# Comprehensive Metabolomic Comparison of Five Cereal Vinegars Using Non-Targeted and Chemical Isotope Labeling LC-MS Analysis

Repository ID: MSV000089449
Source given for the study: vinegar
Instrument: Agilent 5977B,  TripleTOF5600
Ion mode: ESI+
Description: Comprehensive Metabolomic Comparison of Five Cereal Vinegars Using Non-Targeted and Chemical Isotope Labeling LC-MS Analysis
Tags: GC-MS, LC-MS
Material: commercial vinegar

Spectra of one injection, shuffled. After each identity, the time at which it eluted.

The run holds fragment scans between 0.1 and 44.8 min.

dict(id=1, selectedIonMz=427.2538, precursorCharge="1+", mz_array=[86.0965, 132.1001, 157.1325, 185.1259, 197.1315, 203.1368, 268.1602, 296.1609, 381.2495, 427.2585], intensity_array=[802, 758, 468, 372, 775, 938, 608, 999, 539, 314], annotation=["C5H12N+", "", "", "", "C15H17+", "", "", "C14H22N3O4+", "C19H33N4O4+", "precursor"])
Annotation: Composition C20H35N4O6+; not identified further. Observed at 14.7 min.

dict(id=2, selectedIonMz=360.2490, precursorCharge="1+", mz_array=[72.0831, 86.0971, 101.0728, 128.1061, 129.1020, 160.1332, 173.1279, 201.1245, 297.1827, 314.2148], intensity_array=[210, 325, 114, 211, 95, 397, 999, 232, 133, 107], annotation=["", "C5H12N+", "", "", "C6H13N2O+", "C8H18NO2+", "C8H17N2O2+", "C9H17N2O3+", "C15H25N2O4+", ""])
Annotation: C17H34N3O5+; most likely C17H33N3O5 as [M+H]+. No structure assigned. Class: Polypeptides. Observed at 14.4 min.

dict(id=3, selectedIonMz=550.3225, precursorCharge="1+", mz_array=[86.0981, 116.0709, 181.0959, 199.1790, 209.0919, 229.1542, 294.1815, 322.1723, 407.2637, 435.2580], intensity_array=[625, 137, 307, 156, 289, 106, 566, 416, 999, 969], annotation=["", "C5H10NO2+", "", "", "C10H13N2O3+", "C11H21N2O3+", "C15H24N3O3+", "C11H24N5O6+", "", ""])
Annotation: C27H44N5O7+; most likely C27H43N5O7 as [M+H]+. No structure assigned. Observed at 14.5 min.
Chance of each structure for C27H43N5O7 [M+H]+: CCC(C)C(NC(=O)C1CCCN1C(=O)C1CCC(=O)N1)C(=O)NC(C(=O)N1CCCC1C(=O)O)C(C)CC (in silico) (11%); not listed (89%)

dict(id=4, selectedIonMz=310.1435, precursorCharge="1+", mz_array=[73.0654, 139.0526, 166.0618, 167.0723, 168.0814, 196.0752, 310.1431], intensity_array=[21, 30, 46, 427, 118, 999, 377], annotation=["", "", "", "C12H9N+•", "C12H10N+", "C13H10NO+", "precursor"])
Annotation: Composition C19H20NO3+; not identified further. Observed at 14.5 min.

dict(id=5, selectedIonMz=229.0609, precursorCharge="1+", mz_array=[51.0273, 75.0248, 77.0404, 101.0398, 128.0500, 155.0607, 156.0449, 183.0556, 201.0667, 211.0510], intensity_array=[24, 48, 84, 145, 707, 999, 482, 850, 93, 279], annotation=["", "", "", "C8H5+", "C9H6N+", "C10H7N2+", "C10H6NO+", "C11H7N2O+", "C11H9N2O2+", "C12H7N2O2+"])
Annotation: Composition C12H9N2O3+; not identified further. Observed at 13.9 min.

dict(id=6, selectedIonMz=252.1594, precursorCharge="1+", mz_array=[73.0305, 73.0675, 95.0367, 96.0441, 122.0600, 123.0687, 138.0928, 149.0798, 234.1135, 252.1602], intensity_array=[18, 26, 38, 29, 203, 265, 557, 24, 24, 999], annotation=["", "", "", "C5H6NO+", "C7H8NO+", "C7H9NO+•", "C8H12NO+", "", "", "precursor"])
Annotation: C14H22NO3+; most likely C14H21NO3 as [M+H]+. No structure assigned. Observed at 14.1 min.

dict(id=7, selectedIonMz=441.3061, precursorCharge="1+", mz_array=[70.0672, 86.0965, 116.0692, 183.1095, 185.1643, 213.1596, 229.1538, 326.2436, 346.1386, 441.3123], intensity_array=[268, 409, 267, 180, 789, 999, 653, 401, 248, 198], annotation=["", "C5H12N+", "", "C4H15N4O4+", "C10H21N2O+", "C11H21N2O2+", "C11H21N2O3+", "C17H32N3O3+", "", "precursor"])
Annotation: C22H41N4O5+; most likely C22H40N4O5 as [M+H]+. No structure assigned. Observed at 13.5 min.

dict(id=8, selectedIonMz=317.2433, precursorCharge="1+", mz_array=[56.0524, 69.0725, 76.0406, 86.0984, 98.0974, 144.1018, 146.1234, 198.0941, 245.1705, 299.2336], intensity_array=[37, 159, 67, 149, 270, 999, 52, 52, 38, 35], annotation=["", "", "C2H6NO2+", "", "C6H12N+", "C7H14NO2+", "", "", "", ""])
Annotation: Composition C16H33N2O4+; not identified further. Observed at 13.5 min.

dict(id=9, selectedIonMz=451.2892, precursorCharge="1+", mz_array=[112.0398, 154.0785, 195.1473, 207.0661, 225.1232, 292.1994, 338.2073, 416.2190, 433.2547, 451.2896], intensity_array=[24, 21, 21, 22, 226, 102, 562, 31, 24, 999], annotation=["C5H6NO2+", "", "", "", "C11H17N2O3+", "C14H27N3NaO2+", "", "", "", "precursor"])
Annotation: C21H40N4NaO5+; most likely C21H40N4O5 as [M+Na]+. No structure assigned. Observed at 13.8 min.

dict(id=10, selectedIonMz=540.3740, precursorCharge="1+", mz_array=[86.0982, 116.0688, 185.1629, 213.1601, 229.1532, 312.2245, 397.2963, 397.3180, 425.3182, 522.2161], intensity_array=[152, 105, 873, 886, 216, 999, 142, 142, 703, 102], annotation=["", "", "", "C11H21N2O2+", "", "C11H30N5O5+", "", "C21H41N4O3+", "C25H39N5O+•", ""])
Annotation: C27H50N5O6+; most likely C27H49N5O6 as [M+H]+. No structure assigned. Observed at 14.1 min.

dict(id=11, selectedIonMz=307.1439, precursorCharge="1+", mz_array=[217.0848, 218.0959, 220.1139, 230.0974, 234.1303, 243.1043, 244.1132, 272.1049, 279.1319, 290.1138], intensity_array=[83, 101, 78, 365, 120, 195, 999, 86, 85, 180], annotation=["", "C16H12N+", "C16H14N+", "C17H12N+", "", "C18H13N+•", "C18H14N+", "", "", ""])
Annotation: C19H19N2O2+; most likely C19H18N2O2 as [M+H]+. No structure assigned. Observed at 14.0 min.
Chance of each structure for C19H18N2O2 [M+H]+: O=C(O)C1Cc2c([nH]c3ccccc23)C(Cc2ccccc2)N1 (20%); CC1(c2ccccc2)NC(C(=O)O)Cc2c1[nH]c1ccccc21 (3%); not listed (77%)

dict(id=12, selectedIonMz=260.0915, precursorCharge="1+", mz_array=[77.0390, 79.0551, 91.0560, 103.0539, 107.0500, 112.0395, 186.0954, 201.0731, 214.0853, 242.0783], intensity_array=[194, 136, 157, 493, 134, 216, 99, 111, 999, 113], annotation=["C6H5+", "C6H7+", "", "C8H7+", "C7H7O+", "C5H6NO2+", "", "", "C13H12NO2+", ""])
Annotation: C14H14NO4+; most likely C14H13NO4 as [M+H]+. No structure assigned. Observed at 14.7 min.
Chance of each structure for C14H13NO4 [M+H]+: 2-(3-methyl-2,5-dioxopyrrol-1-yl)-3-phenylpropanoic acid, CC1=CC(=O)N(C(Cc2ccccc2)C(=O)O)C1=O (14%); not listed (86%)

dict(id=13, selectedIonMz=457.1455, precursorCharge="1+", mz_array=[155.0631, 158.1017, 183.0559, 201.0705, 211.0518, 229.0672, 314.1099, 347.0174, 439.1847, 457.1462], intensity_array=[46, 19, 188, 22, 249, 92, 49, 23, 32, 999], annotation=["", "", "", "C16H9+", "", "C8H14NaO6+", "", "", "", "precursor"])
Annotation: C22H26NaO9+; most likely C22H26O9 as [M+Na]+. No structure assigned. Another ion of the same compound would help confirm this. Observed at 13.9 min.

dict(id=14, selectedIonMz=227.1753, precursorCharge="1+", mz_array=[72.0450, 79.0549, 86.0972, 114.0932, 121.1003, 154.1656, 169.0852, 182.1539, 199.1764, 227.1768], intensity_array=[361, 267, 999, 321, 157, 167, 226, 437, 179, 262], annotation=["C3H6NO+", "C6H7+", "C5H12N+", "", "", "", "", "C11H20NO+", "", "precursor"])
Annotation: Composition C12H23N2O2+; not identified further. Observed at 14.0 min.
Chance of each structure: Cyclo-(Leu-Ile), CCC(C)C1N=C(O)C(CC(C)C)N=C1O as [M+H]+ (18%); Leucylleucine, CC(C)CC(N)C(=O)NC(CC(C)C)C(=O)O as [M+H-H2O]+ (10%); not listed (72%)

dict(id=15, selectedIonMz=615.3120, precursorCharge="1+", mz_array=[120.0810, 129.0659, 212.1059, 233.1630, 240.0946, 359.1722, 387.1664, 472.2583, 500.2453, 615.3040], intensity_array=[261, 71, 80, 89, 368, 154, 999, 269, 606, 198], annotation=["C8H10N+", "C5H9N2O2+", "", "", "C5H14N5O6+", "", "C19H23N4O5+", "", "", ""])
Annotation: C30H43N6O8+; most likely C30H42N6O8 as [M+H]+. No structure assigned. Observed at 14.7 min.

dict(id=16, selectedIonMz=269.1282, precursorCharge="1+", mz_array=[167.0732, 168.0767, 180.0811, 181.0875, 182.0846, 183.0934, 196.1120, 208.0975, 223.1234, 251.1187], intensity_array=[688, 204, 440, 537, 321, 213, 409, 186, 999, 329], annotation=["C12H9N+•", "", "C13H10N+", "", "C12H10N2+•", "C12H11N2+", "C14H14N+", "", "C15H15N2+", "C16H15N2O+"])
Annotation: C16H17N2O2+; most likely C16H16N2O2 as [M+H]+. No structure assigned. Observed at 13.6 min.

dict(id=17, selectedIonMz=475.2907, precursorCharge="1+", mz_array=[70.0673, 86.0965, 167.0700, 185.1613, 213.1621, 231.0880, 263.1382, 362.1708, 362.1894, 457.1880], intensity_array=[220, 99, 88, 98, 118, 110, 999, 121, 113, 145], annotation=["", "C5H12N+", "C9H11O3+", "", "", "C11H11N4O2+", "C14H19N2O3+", "C18H24N3O5+", "", ""])
Annotation: C25H39N4O5+; most likely C25H38N4O5 as [M+H]+. No structure assigned. Observed at 13.5 min.

dict(id=18, selectedIonMz=394.1855, precursorCharge="1+", mz_array=[131.0487, 137.0600, 157.0627, 163.0741, 175.0759, 205.0868, 209.0824, 217.0906, 235.0951, 341.1403], intensity_array=[123, 318, 80, 325, 999, 84, 117, 59, 574, 84], annotation=["C9H7O+", "C8H9O2+", "", "", "C11H11O2+", "C12H13O3+", "C11H13O4+", "", "", "C20H21O5+"])
Annotation: C20H28NO7+; most likely C20H24O7 as [M+NH4]+. No structure assigned. Observed at 14.1 min.

dict(id=19, selectedIonMz=572.3044, precursorCharge="1+", mz_array=[249.0898, 316.1663, 343.1819, 362.1711, 429.2476, 457.2260, 457.2510, 475.2521, 544.3181, 572.3073], intensity_array=[27, 33, 33, 122, 73, 18, 17, 188, 18, 999], annotation=["C15H14NaO2+", "", "", "", "", "", "", "C22H36N4NaO6+", "", "precursor"])
Annotation: C27H43N5NaO7+; most likely C27H43N5O7 as [M+Na]+. No structure assigned. Observed at 14.5 min.

dict(id=20, selectedIonMz=287.1966, precursorCharge="1+", mz_array=[69.0712, 86.0977, 128.1075, 132.1027, 156.1010, 171.0914, 172.0995, 173.1075, 185.1094, 199.1281], intensity_array=[143, 999, 588, 132, 77, 180, 62, 46, 88, 42], annotation=["", "C5H12N+", "C7H14NO+", "C6H14NO2+", "", "C11H11N2+", "", "C11H13N2+", "", ""])
Annotation: C14H27N2O4+; most likely C14H26N2O4 as [M+H]+. No structure assigned. Observed at 14.0 min.

dict(id=21, selectedIonMz=435.1646, precursorCharge="1+", mz_array=[107.0493, 153.0536, 167.0714, 181.0502, 201.0523, 221.0829, 233.0806, 387.1422, 399.1410, 417.1541], intensity_array=[109, 122, 807, 999, 95, 110, 597, 106, 130, 775], annotation=["C7H7O+", "", "C9H11O3+", "C9H9O4+", "", "C12H13O4+", "C13H13O4+", "C21H23O7+", "", "C22H25O8+"])
Annotation: C22H27O9+; most likely C22H26O9 as [M+H]+. No structure assigned. Observed at 13.9 min.
Chance of each structure for C22H26O9 [M+H]+: Ciwujiatone, COc1cc(C(=O)C2COC(c3cc(OC)c(O)c(OC)c3)C2CO)cc(OC)c1O (45%); COc1cc(C2OCC3C2COC3(O)c2cc(OC)c(O)c(OC)c2)cc(OC)c1O (in silico) (3%); not listed (52%)

dict(id=22, selectedIonMz=498.2913, precursorCharge="1+", mz_array=[86.0975, 132.1015, 143.0802, 197.1271, 203.1384, 268.1656, 296.1595, 339.2011, 367.1952, 498.2890], intensity_array=[126, 161, 90, 200, 336, 348, 999, 298, 558, 165], annotation=["C5H12N+", "C6H14NO2+", "", "C8H15N5O+•", "", "C13H22N3O3+", "C14H22N3O4+", "", "", "precursor"])
Annotation: C23H40N5O7+; most likely C23H39N5O7 as [M+H]+. No structure assigned. Class: Polypeptides. Observed at 14.6 min.

dict(id=23, selectedIonMz=273.1807, precursorCharge="1+", mz_array=[55.0547, 69.0737, 72.0818, 86.0960, 114.0914, 142.0915, 143.1043, 195.0764, 197.0892, 200.1491], intensity_array=[243, 313, 443, 999, 575, 156, 157, 229, 138, 232], annotation=["C4H7+", "", "C4H10N+", "C5H12N+", "C6H12NO+", "", "", "", "", ""])
Annotation: C13H25N2O4+; most likely C13H24N2O4 as [M+H]+. No structure assigned. Observed at 14.5 min.
Chance of each structure for C13H24N2O4 [M+H]+: CC(=O)NC(C(=O)NC(CC(C)C)C(=O)O)C(C)C (11%); not listed (89%)

dict(id=24, selectedIonMz=284.1039, precursorCharge="1+", mz_array=[140.0490, 164.1196, 166.0526, 167.0598, 173.0514, 185.0680, 195.0551, 213.0666, 238.0975, 238.1434], intensity_array=[382, 100, 22, 999, 26, 106, 216, 33, 135, 23], annotation=["C10H6N+", "", "", "C11H7N2+", "", "", "C12H7N2O+", "", "C14H12N3O+", ""])
Annotation: C15H14N3O3+; most likely C15H13N3O3 as [M+H]+. No structure assigned. Observed at 13.9 min.
Chance of each structure for C15H13N3O3 [M+H]+: 2-(9H-pyrido[3,4-b]indole-3-carbonylamino)propanoic acid, CC(NC(=O)c1cc2c(cn1)[nH]c1ccccc12)C(=O)O (37%); CC(NC(=O)c1nccc2c1[nH]c1ccccc12)C(=O)O (in silico) (5%); not listed (58%)

dict(id=25, selectedIonMz=344.1965, precursorCharge="1+", mz_array=[86.0969, 141.1019, 143.0724, 156.0794, 158.0962, 167.0746, 168.0806, 170.0947, 184.0790, 185.1644], intensity_array=[192, 151, 369, 103, 999, 122, 271, 154, 119, 210], annotation=["C5H12N+", "C7H13N2O+", "C10H9N+•", "", "C11H12N+", "C12H9N+•", "C12H10N+", "", "", "C10H21N2O+"])
Annotation: C19H26N3O3+; most likely C19H25N3O3 as [M+H]+. No structure assigned. Observed at 13.8 min.
Chance of each structure for C19H25N3O3 [M+H]+: CC(C)CC(NC(=O)C1Cc2c([nH]c3ccccc23)C(C)N1)C(=O)O (in silico) (8%); CCC(C)C(NC(=O)C1Cc2c([nH]c3ccccc23)C(C)N1)C(=O)O (in silico) (5%); not listed (87%)

dict(id=26, selectedIonMz=394.2311, precursorCharge="1+", mz_array=[154.0877, 182.0762, 235.0935, 249.1550, 277.1458, 284.0886, 292.1299, 295.1637, 376.1523, 394.2329], intensity_array=[27, 162, 62, 62, 43, 31, 31, 652, 29, 999], annotation=["C8H12NO2+", "", "", "", "C16H21O4+", "", "", "C13H24N2NaO4+", "", "precursor"])
Annotation: C18H33N3NaO5+; most likely C18H33N3O5 as [M+Na]+. No structure assigned. Another ion of the same compound would help confirm this. Observed at 13.9 min.

dict(id=27, selectedIonMz=226.1071, precursorCharge="1+", mz_array=[66.0361, 69.0724, 94.0297, 112.0396, 124.0400, 138.0556, 170.0952, 180.1021, 208.0960, 226.1061], intensity_array=[60, 169, 411, 999, 56, 379, 96, 612, 249, 146], annotation=["", "", "C5H4NO+", "C5H6NO2+", "C6H6NO2+", "C7H8NO2+", "", "C10H14NO2+", "C11H14NO3+", "precursor"])
Annotation: C11H16NO4+; most likely C11H15NO4 as [M+H]+. No structure assigned. Class: Carboxylic acids and derivatives. Observed at 14.2 min.

dict(id=28, selectedIonMz=640.4024, precursorCharge="1+", mz_array=[183.1490, 211.1430, 271.1756, 299.1768, 324.2296, 430.2651, 438.2726, 481.3148, 509.3113, 640.4018], intensity_array=[172, 122, 27, 38, 55, 46, 34, 44, 102, 999], annotation=["C10H19N2O+", "C9H17N5O+•", "", "C18H23N2O2+", "C17H30N3O3+", "", "C21H36N5O5+", "", "", "precursor"])
Annotation: C30H54N7O8+; most likely C30H53N7O8 as [M+H]+. No structure assigned. Observed at 13.8 min.

dict(id=29, selectedIonMz=475.2515, precursorCharge="1+", mz_array=[138.0512, 219.1081, 246.1206, 247.1084, 265.1160, 332.1920, 360.1847, 378.2000, 473.7442, 475.2528], intensity_array=[29, 37, 138, 28, 58, 35, 140, 226, 16, 999], annotation=["", "", "C11H17N3NaO2+", "", "", "", "", "C17H29N3NaO5+", "", "precursor"])
Annotation: C22H36N4NaO6+; most likely C22H36N4O6 as [M+Na]+. No structure assigned. Observed at 14.1 min.
